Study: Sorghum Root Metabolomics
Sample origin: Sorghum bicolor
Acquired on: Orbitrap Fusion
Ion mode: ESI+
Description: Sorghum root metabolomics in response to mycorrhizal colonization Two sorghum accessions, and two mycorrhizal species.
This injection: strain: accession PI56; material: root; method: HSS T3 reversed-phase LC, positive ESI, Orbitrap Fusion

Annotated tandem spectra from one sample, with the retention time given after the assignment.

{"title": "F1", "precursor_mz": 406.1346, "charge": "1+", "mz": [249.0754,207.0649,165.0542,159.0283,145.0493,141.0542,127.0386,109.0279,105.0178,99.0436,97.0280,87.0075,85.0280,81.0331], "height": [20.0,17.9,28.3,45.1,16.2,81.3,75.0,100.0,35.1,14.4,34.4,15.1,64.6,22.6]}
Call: Likely formula C16H20O11 ([M+NH4]+, ion C16H24NO11+). Class: Organooxygen compounds. Estimated probability 0.96. Eluted at 5.8 min.
Peak assignments: 249.0754 = C13H13O5+; 207.0649 = C11H11O4+; 165.0542 = C9H9O3+; 159.0283 = C6H7O5+; 145.0493 = C6H9O4+; 141.0542 = C7H9O3+; 127.0386 = C6H7O3+; 109.0279 = C6H5O2+; 105.0178 = C3H5O4+; 99.0436 = C5H7O2+; 97.0280 = C5H5O2+; 87.0075 = C3H3O3+; 85.0280 = C4H5O2+; 81.0331 = C5H5O+
Candidates for C16H20O11 [M+NH4]+, with the chance of each: COc1cc(OC2OC(COC(=O)CC(=O)O)C(O)C(O)C2O)ccc1O (in silico): 13%; none of these: 87%

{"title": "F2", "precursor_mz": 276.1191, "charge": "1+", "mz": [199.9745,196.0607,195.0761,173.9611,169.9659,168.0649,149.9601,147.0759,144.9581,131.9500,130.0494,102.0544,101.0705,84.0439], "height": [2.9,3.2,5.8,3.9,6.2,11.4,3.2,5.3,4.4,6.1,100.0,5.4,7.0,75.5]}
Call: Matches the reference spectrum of gamma-Glutamylglutamine. Formula C10H17N3O6, ion [M+H]+, structure NC(=O)CCC(NC(=O)CCC(N)C(=O)O)C(=O)O. Eluted at 1.7 min.
Peak assignments: 196.0607 = C9H10NO4+ loss of CH8N2O2; 168.0649 = C8H10NO3+; 147.0759 = C5H11N2O3+; 130.0494 = C5H8NO3+; 101.0705 = C4H9N2O+; 84.0439 = C4H6NO+

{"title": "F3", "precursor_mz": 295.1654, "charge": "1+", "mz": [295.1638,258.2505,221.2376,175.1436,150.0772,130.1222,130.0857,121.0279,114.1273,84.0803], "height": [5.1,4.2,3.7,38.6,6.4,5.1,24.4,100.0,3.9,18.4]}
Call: Likely formula C15H22N2O4 ([M+H]+, ion C15H23N2O4+). Estimated probability 0.98. Eluted at 3.1 min.
Peak assignments: 295.1638 = precursor; 175.1436 = C8H19N2O2+; 130.1222 = C7H16NO+; 130.0857 = C6H12NO2+; 121.0279 = C7H5O2+; 84.0803 = C5H10N+

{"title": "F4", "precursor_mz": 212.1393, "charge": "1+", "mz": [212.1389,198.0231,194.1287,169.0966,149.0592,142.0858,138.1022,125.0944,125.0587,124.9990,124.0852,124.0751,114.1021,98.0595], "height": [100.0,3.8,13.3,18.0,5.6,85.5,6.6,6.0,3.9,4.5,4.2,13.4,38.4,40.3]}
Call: Composition C10H18N3O2+; not identified further. Estimated probability 0.99. Eluted at 1.8 min.
Peak assignments: 212.1389 = precursor; 194.1287 = C10H16N3O+ loss of H2O; 169.0966 = C8H13N2O2+ loss of C2H5N; 142.0858 = C7H12NO2+ loss of C3H6N2; 138.1022 = C7H12N3+ loss of C3H6O2; 125.0587 = C7H9O2+ loss of C3H9N3; 124.0751 = C7H10NO+ loss of C3H8N2O; 114.1021 = C5H12N3+ loss of C5H6O2; 98.0595 = C5H8NO+

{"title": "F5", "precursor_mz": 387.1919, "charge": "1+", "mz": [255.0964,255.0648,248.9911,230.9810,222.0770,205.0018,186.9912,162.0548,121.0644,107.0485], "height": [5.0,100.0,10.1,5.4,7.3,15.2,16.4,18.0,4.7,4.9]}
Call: Composition C21H27N2O5+; not identified further. Estimated probability 0.94. Eluted at 2.1 min.
Peak assignments: 255.0964 = C11H15N2O5+; 255.0648 = C15H11O4+; 162.0548 = C9H8NO2+; 121.0644 = C8H9O+; 107.0485 = C7H7O+
Candidates for C21H26N2O5 [M+H]+, with the chance of each: Olodaterol, COc1ccc(CC(C)(C)NCC(O)c2cc(O)cc3c2OCC(=O)N3)cc1: 15%; none of these: 85%

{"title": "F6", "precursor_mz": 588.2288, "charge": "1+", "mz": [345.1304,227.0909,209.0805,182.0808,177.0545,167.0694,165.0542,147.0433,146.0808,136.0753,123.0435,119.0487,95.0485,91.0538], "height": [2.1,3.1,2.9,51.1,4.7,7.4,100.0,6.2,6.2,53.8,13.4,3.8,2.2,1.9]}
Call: Ion formula probably C26H38NO14+. This ion alone may not settle the call. Estimated probability 0.78. Eluted at 1.9 min.
Peak assignments: 182.0808 = C9H12NO3+; 177.0545 = C10H9O3+; 167.0694 = C9H11O3+; 165.0542 = C9H9O3+; 147.0433 = C9H7O2+; 146.0808 = C6H12NO3+; 136.0753 = C8H10NO+; 123.0435 = C7H7O2+

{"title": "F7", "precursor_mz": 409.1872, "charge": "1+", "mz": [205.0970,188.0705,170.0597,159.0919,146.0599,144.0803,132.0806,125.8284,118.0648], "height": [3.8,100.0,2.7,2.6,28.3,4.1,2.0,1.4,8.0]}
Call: Composition C22H25N4O4+; not identified further. Estimated probability 0.99. Eluted at 5.7 min.
Peak assignments: 188.0705 = C11H10NO2+; 146.0599 = C9H8NO+; 144.0803 = C10H10N+; 118.0648 = C8H8N+
Candidates for C11H12N2O2 [2M+H]+, with the chance of each: Tryptophan, NC(Cc1c[nH]c2ccccc12)C(=O)O: 30%; none of these: 70%

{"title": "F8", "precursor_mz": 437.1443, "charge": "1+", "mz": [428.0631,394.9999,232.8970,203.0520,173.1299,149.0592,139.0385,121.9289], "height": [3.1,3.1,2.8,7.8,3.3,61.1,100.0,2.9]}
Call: Composition C21H25O10+; not identified further. Class: Flavonoids. Estimated probability 0.99. Eluted at 6.8 min.
Peak assignments: 149.0592 = C9H9O2+; 139.0385 = C7H7O3+
Candidates for C21H24O10 [M+H]+, with the chance of each: epiafzelechin 3-o-beta-d-allopyranoside, OCC1OC(OC2Cc3c(O)cc(O)cc3OC2c2ccc(O)cc2)C(O)C(O)C1O: 7%; OCC1OC(Oc2cc(O)c3c(c2)OC(c2ccc(O)cc2)C(O)C3)C(O)C(O)C1O: 4%; none of these: 89%

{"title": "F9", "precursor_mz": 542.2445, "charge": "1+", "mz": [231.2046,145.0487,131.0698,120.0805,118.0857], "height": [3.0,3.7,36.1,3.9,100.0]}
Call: Ion formula probably C22H40NO14+. Estimated probability 0.53. Eluted at 2.0 min.
Peak assignments: 131.0698 = C6H11O3+; 118.0857 = C5H12NO2+

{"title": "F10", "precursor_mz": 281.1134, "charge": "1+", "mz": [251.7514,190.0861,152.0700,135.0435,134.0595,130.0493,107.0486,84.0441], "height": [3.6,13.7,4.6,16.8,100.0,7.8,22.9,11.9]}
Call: Likely formula C13H16N2O5 ([M+H]+, ion C13H17N2O5+). Class: Carboxylic acids and derivatives. Estimated probability 0.98. Eluted at 3.3 min.
Peak assignments: 190.0861 = C11H12NO2+ loss of C2H5NO3; 152.0700 = C8H10NO2+; 135.0435 = C8H7O2+; 134.0595 = C8H8NO+; 130.0493 = C5H8NO3+; 107.0486 = C7H7O+; 84.0441 = C4H6NO+
Candidates for C13H16N2O5 [M+H]+, with the chance of each: NC(CCC(=O)NCc1ccc(C(=O)O)cc1)C(=O)O: 20%; NC(CCC(=O)NCC(=O)c1ccc(O)cc1)C(=O)O (in silico): 13%; 2-[[4-(aminomethyl)benzoyl]amino]pentanedioic acid, NCc1ccc(C(=O)NC(CCC(=O)O)C(=O)O)cc1: 4%; none of these: 63%

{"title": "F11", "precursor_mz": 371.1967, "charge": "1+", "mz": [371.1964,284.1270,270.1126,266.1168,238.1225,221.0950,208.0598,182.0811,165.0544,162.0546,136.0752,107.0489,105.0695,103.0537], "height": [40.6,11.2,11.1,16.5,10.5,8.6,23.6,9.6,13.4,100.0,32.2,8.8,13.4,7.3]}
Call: Composition C21H27N2O4+; not identified further. Estimated probability 0.99. Eluted at 8.1 min.
Peak assignments: 371.1964 = precursor; 284.1270 = C17H18NO3+ loss of C4H9NO; 266.1168 = C17H16NO2+; 238.1225 = C16H16NO+; 221.0950 = C16H13O+; 208.0598 = C10H10NO4+; 182.0811 = C9H12NO3+; 165.0544 = C9H9O3+; 162.0546 = C9H8NO2+; 136.0752 = C8H10NO+; 107.0489 = C7H7O+; 105.0695 = C8H9+; 103.0537 = C8H7+

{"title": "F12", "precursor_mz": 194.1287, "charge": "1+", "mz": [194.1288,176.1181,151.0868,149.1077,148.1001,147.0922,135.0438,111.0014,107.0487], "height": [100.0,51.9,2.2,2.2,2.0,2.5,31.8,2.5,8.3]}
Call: Composition C10H16N3O+; not identified further. Estimated probability 0.98. Eluted at 2.8 min.
Peak assignments: 194.1288 = precursor; 176.1181 = C10H14N3+ loss of H2O; 151.0868 = C8H11N2O+ loss of C2H5N; 149.1077 = C9H13N2+ loss of CH3NO; 107.0487 = C7H7O+ loss of C3H9N3

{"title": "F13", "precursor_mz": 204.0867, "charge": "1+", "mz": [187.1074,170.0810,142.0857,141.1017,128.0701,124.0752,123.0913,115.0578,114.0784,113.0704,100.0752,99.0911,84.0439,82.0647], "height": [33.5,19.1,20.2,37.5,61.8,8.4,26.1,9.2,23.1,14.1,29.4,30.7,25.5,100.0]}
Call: Composition C8H14NO5+; not identified further. Estimated probability 0.99. Eluted at 1.7 min.
Peak assignments: 142.0857 = C7H12NO2+ loss of CH2O3; 128.0701 = C6H10NO2+ loss of C2H4O3; 124.0752 = C7H10NO+ loss of CH4O4; 100.0752 = C5H10NO+; 84.0439 = C4H6NO+; 82.0647 = C5H8N+

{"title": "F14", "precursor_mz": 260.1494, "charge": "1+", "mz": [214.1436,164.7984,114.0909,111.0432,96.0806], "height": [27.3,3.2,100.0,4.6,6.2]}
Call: Likely formula C12H21NO5 ([M+H]+, ion C12H22NO5+). Estimated probability 0.98. Eluted at 8.1 min.
Peak assignments: 214.1436 = C11H20NO3+ loss of CH2O2; 114.0909 = C6H12NO+; 111.0432 = C6H7O2+; 96.0806 = C6H10N+
Candidates for C12H21NO5 [M+H]+, with the chance of each: 6-(5-carboxypentylamino)-6-oxohexanoic acid, O=C(O)CCCCCNC(=O)CCCCC(=O)O: 46%; 6-(6-aminohexanoyloxy)-6-oxohexanoic acid, NCCCCCC(=O)OC(=O)CCCCC(=O)O: 7%; none of these: 47%

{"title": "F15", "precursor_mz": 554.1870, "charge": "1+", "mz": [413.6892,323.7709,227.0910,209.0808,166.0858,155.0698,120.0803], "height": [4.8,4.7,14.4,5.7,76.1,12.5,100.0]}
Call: Ion formula probably C25H32NO13+. Class: Carboxylic acids and derivatives. Estimated probability 0.67. Eluted at 3.5 min.
Peak assignments: 227.0910 = C11H15O5+; 209.0808 = C11H13O4+; 166.0858 = C9H12NO2+; 155.0698 = C8H11O3+; 120.0803 = C8H10N+

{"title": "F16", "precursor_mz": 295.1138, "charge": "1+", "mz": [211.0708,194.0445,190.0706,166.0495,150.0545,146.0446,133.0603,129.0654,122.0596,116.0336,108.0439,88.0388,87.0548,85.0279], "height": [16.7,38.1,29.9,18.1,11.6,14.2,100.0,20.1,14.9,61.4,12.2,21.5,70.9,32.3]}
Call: Likely formula C10H18N2O8 ([M+H]+, ion C10H19N2O8+). Class: Carboxylic acids and derivatives. Estimated probability 1.00. Eluted at 1.7 min.
Peak assignments: 211.0708 = C9H11N2O4+ loss of CH8O4; 194.0445 = C9H8NO4+; 190.0706 = C7H12NO5+; 166.0495 = C8H8NO3+; 150.0545 = C8H8NO2+; 146.0446 = C5H8NO4+; 133.0603 = C4H9N2O3+; 129.0654 = C5H9N2O2+; 122.0596 = C7H8NO+; 116.0336 = C4H6NO3+; 108.0439 = C6H6NO+; 88.0388 = C3H6NO2+; 87.0548 = C3H7N2O+; 85.0279 = C4H5O2+
Candidates for C10H18N2O8 [M+H]+, with the chance of each: NC(=O)CC(NC1OC(CO)C(O)C(O)C1O)C(=O)O: 14%; none of these: 86%

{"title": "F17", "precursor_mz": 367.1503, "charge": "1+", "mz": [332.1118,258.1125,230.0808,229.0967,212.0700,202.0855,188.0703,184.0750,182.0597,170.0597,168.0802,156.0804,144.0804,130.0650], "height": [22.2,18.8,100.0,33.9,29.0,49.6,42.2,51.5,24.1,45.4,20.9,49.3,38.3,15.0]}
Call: Formula only (level 4): C17H22N2O7, [M+H]+. Eluted at 3.3 min.
Peak assignments: 332.1118 = C17H18NO6+ loss of H2O + NH3; 258.1125 = C15H16NO3+; 230.0808 = C13H12NO3+; 229.0967 = C13H13N2O2+; 202.0855 = C12H12NO2+; 188.0703 = C11H10NO2+; 184.0750 = C12H10NO+; 182.0597 = C12H8NO+; 170.0597 = C11H8NO+; 168.0802 = C12H10N+; 156.0804 = C11H10N+; 144.0804 = C10H10N+; 130.0650 = C9H8N+

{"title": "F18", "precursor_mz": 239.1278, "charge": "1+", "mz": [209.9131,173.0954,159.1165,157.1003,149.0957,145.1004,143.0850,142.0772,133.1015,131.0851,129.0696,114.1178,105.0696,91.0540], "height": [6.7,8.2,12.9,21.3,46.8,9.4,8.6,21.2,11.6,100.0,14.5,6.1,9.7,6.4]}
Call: Composition C13H19O4+; not identified further. Estimated probability 0.99. Eluted at 4.3 min.
Peak assignments: 173.0954 = C12H13O+ loss of CH6O3; 159.1165 = C12H15+ loss of CH4O4; 157.1003 = C12H13+ loss of CH6O4; 149.0957 = C10H13O+ loss of C3H6O3; 145.1004 = C11H13+ loss of C2H6O4; 143.0850 = C11H11+ loss of C2H8O4; 142.0772 = C11H10+•; 133.1015 = C10H13+; 131.0851 = C10H11+; 129.0696 = C10H9+; 105.0696 = C8H9+; 91.0540 = C7H7+

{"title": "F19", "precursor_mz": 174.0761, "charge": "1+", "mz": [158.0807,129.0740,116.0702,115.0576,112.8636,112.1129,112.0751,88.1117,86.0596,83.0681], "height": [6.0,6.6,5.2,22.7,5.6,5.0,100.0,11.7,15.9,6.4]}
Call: Likely formula C7H11NO4 ([M+H]+, ion C7H12NO4+). Estimated probability 0.92. Eluted at 1.8 min.
Peak assignments: 116.0702 = C5H10NO2+ loss of C2H2O2; 112.0751 = C6H10NO+ loss of CH2O3; 86.0596 = C4H8NO+ loss of C3H4O3

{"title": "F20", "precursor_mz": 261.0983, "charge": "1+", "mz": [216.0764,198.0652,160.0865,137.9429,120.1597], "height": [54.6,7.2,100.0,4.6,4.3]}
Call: Likely formula C12H12N4O3 ([M+H]+, ion C12H13N4O3+). Estimated probability 0.92. Eluted at 3.8 min.
Peak assignments: 216.0764 = C11H10N3O2+ loss of CH3NO; 198.0652 = C11H8N3O+ loss of CH5NO2; 160.0865 = C9H10N3+

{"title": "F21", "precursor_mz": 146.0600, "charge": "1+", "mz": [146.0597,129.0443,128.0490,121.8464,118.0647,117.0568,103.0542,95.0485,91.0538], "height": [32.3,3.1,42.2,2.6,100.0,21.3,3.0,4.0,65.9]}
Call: Composition C9H8NO+; not identified further. May be an in-source fragment. Estimated probability 1.00. Eluted at 5.5 min.
Peak assignments: 146.0597 = precursor; 128.0490 = C9H6N+ loss of H2O; 118.0647 = C8H8N+ loss of CO; 117.0568 = C8H7N+•; 91.0538 = C7H7+ loss of C2HNO

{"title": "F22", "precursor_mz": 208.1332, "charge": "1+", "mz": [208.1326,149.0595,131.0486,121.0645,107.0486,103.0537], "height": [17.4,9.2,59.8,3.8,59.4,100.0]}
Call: Composition C12H18NO2+; not identified further. Estimated probability 1.00. Eluted at 4.5 min.
Peak assignments: 208.1326 = precursor; 149.0595 = C9H9O2+ loss of C3H9N; 131.0486 = C9H7O+ loss of C3H11NO; 107.0486 = C7H7O+; 103.0537 = C8H7+

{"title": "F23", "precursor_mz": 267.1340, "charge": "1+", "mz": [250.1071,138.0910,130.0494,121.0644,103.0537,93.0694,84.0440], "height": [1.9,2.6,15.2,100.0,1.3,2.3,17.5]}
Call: Likely formula C13H18N2O4 ([M+H]+, ion C13H19N2O4+). Estimated probability 1.00. Eluted at 4.5 min.
Peak assignments: 130.0494 = C5H8NO3+; 121.0644 = C8H9O+; 84.0440 = C4H6NO+
Candidates for C13H18N2O4 [M+H]+, with the chance of each: gamma-glutamyltyramine, NC(CCC(=O)NCCc1ccc(O)cc1)C(=O)O: 57%; none of these: 43%

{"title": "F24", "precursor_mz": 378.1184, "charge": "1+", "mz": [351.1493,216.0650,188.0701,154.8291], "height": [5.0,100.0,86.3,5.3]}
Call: Composition C18H20NO8+; not identified further. Estimated probability 1.00. Eluted at 6.2 min.
Peak assignments: 216.0650 = C12H10NO3+; 188.0701 = C11H10NO2+

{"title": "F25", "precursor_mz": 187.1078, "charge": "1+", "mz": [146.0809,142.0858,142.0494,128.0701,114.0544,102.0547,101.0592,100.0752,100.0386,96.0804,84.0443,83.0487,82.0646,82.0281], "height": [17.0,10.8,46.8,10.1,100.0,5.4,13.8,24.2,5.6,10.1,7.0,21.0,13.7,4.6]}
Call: Composition C8H15N2O3+; not identified further. Estimated probability 0.99. Eluted at 1.9 min.
Peak assignments: 146.0809 = C6H12NO3+ loss of C2H3N; 142.0858 = C7H12NO2+ loss of CH3NO; 142.0494 = C6H8NO3+ loss of C2H7N; 128.0701 = C6H10NO2+ loss of C2H5NO; 114.0544 = C5H8NO2+ loss of C3H7NO; 102.0547 = C4H8NO2+ loss of C4H7NO; 101.0592 = C5H9O2+ loss of C3H6N2O; 100.0752 = C5H10NO+ loss of C3H5NO2; 100.0386 = C4H6NO2+ loss of C4H9NO; 96.0804 = C6H10N+ loss of C2H5NO3; 84.0443 = C4H6NO+; 83.0487 = C5H7O+; 82.0646 = C5H8N+; 82.0281 = C4H4NO+

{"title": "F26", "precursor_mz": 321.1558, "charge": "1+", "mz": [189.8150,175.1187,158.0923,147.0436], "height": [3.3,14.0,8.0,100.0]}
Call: Likely formula C15H20N4O4 ([M+H]+, ion C15H21N4O4+). Estimated probability 1.00. Eluted at 5.8 min.
Peak assignments: 175.1187 = C6H15N4O2+; 158.0923 = C6H12N3O2+; 147.0436 = C9H7O2+
Candidates for C15H20N4O4 [M+H]+, with the chance of each: N=C(N)NCCCC(NC(=O)C=Cc1ccc(O)cc1)C(=O)O (in silico): 11%; NC(N)=NCCCC(N)C(=O)OC(=O)C=Cc1ccc(O)cc1: 4%; N=C(NCCCC(N)C(=O)O)NC(=O)C=Cc1ccc(O)cc1 (in silico): 4%; none of these: 81%

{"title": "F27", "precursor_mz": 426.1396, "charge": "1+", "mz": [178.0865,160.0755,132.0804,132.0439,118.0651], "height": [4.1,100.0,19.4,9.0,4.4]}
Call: Composition C19H24NO10+; not identified further. Estimated probability 0.97. Eluted at 8.1 min.
Peak assignments: 178.0865 = C10H12NO2+; 160.0755 = C10H10NO+; 132.0804 = C9H10N+; 132.0439 = C8H6NO+; 118.0651 = C8H8N+

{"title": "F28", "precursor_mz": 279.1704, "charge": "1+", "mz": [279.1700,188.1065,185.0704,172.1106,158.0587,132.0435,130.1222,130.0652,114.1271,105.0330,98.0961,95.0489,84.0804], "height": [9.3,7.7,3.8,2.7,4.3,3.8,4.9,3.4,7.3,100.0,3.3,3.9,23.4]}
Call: Composition C15H23N2O3+; not identified further. Estimated probability 0.99. Eluted at 5.9 min.
Peak assignments: 279.1700 = precursor; 188.1065 = C12H14NO+ loss of C3H9NO2; 130.1222 = C7H16NO+; 114.1271 = C7H16N+; 105.0330 = C7H5O+; 84.0804 = C5H10N+
Candidates for C15H22N2O3 [M+H]+, with the chance of each: ethyl (2S)-6-amino-2-benzamidohexanoate, CCOC(=O)C(CCCCN)NC(=O)c1ccccc1: 7%; CN(C)CCCCC(NC(=O)c1ccccc1)C(=O)O (in silico): 6%; none of these: 87%

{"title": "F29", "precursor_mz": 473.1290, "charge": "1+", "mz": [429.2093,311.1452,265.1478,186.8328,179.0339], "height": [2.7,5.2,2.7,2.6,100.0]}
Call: Likely formula C20H24O13 ([M+H]+, ion C20H25O13+). Class: Coumarins and derivatives. Estimated probability 0.99. Eluted at 7.1 min.
Peak assignments: 179.0339 = C9H7O4+
Candidates for C20H24O13 [M+H]+, with the chance of each: O=c1ccc2cc(OC3OC(COC4OCC(O)(CO)C4O)C(O)C(O)C3O)c(O)cc2o1: 7%; O=c1ccc2cc(O)c(OC3OC(COC4OCC(O)(CO)C4O)C(O)C(O)C3O)cc2o1: 3%; none of these: 90%

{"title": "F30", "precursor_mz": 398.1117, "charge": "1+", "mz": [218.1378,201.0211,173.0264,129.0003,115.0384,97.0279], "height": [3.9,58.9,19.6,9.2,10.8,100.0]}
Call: Ion formula probably C14H24NO10S+. Estimated probability 0.53. Eluted at 5.3 min.
Peak assignments: 201.0211 = C8H9O4S+; 173.0264 = C7H9O3S+; 129.0003 = C5H5O2S+; 115.0384 = C5H7O3+; 97.0279 = C5H5O2+

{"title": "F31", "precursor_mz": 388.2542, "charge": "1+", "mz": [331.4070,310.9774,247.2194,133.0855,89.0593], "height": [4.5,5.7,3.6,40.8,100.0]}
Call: Best structure, with high confidence: Octaethylene glycol, OCCOCCOCCOCCOCCOCCOCCOCCO (C16H34O9, [M+NH4]+). Estimated probability 0.91. Eluted at 7.4 min.
Peak assignments: 133.0855 = C6H13O3+ (piece *CCOCCOCCO); 89.0593 = C4H9O2+ (piece *CCOCCO)
Candidates for C16H34O9 [M+NH4]+, with the chance of each: Octaethylene glycol, OCCOCCOCCOCCOCCOCCOCCOCCO: 91%; none of these: 9%

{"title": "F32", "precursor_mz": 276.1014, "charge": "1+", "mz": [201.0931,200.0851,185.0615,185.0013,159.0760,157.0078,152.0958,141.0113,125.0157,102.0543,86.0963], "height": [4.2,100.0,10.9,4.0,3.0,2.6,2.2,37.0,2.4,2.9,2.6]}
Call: Formula C10H17N3O4S ([M+H]+), rings plus double bonds: 4. No structure assigned. Eluted at 2.7 min.
Peak assignments: 200.0851 = C8H14N3OS+ loss of C2H4O3; 185.0615 = C9H13O2S+ loss of CH5N3O2; 141.0113 = C5H5N2OS+
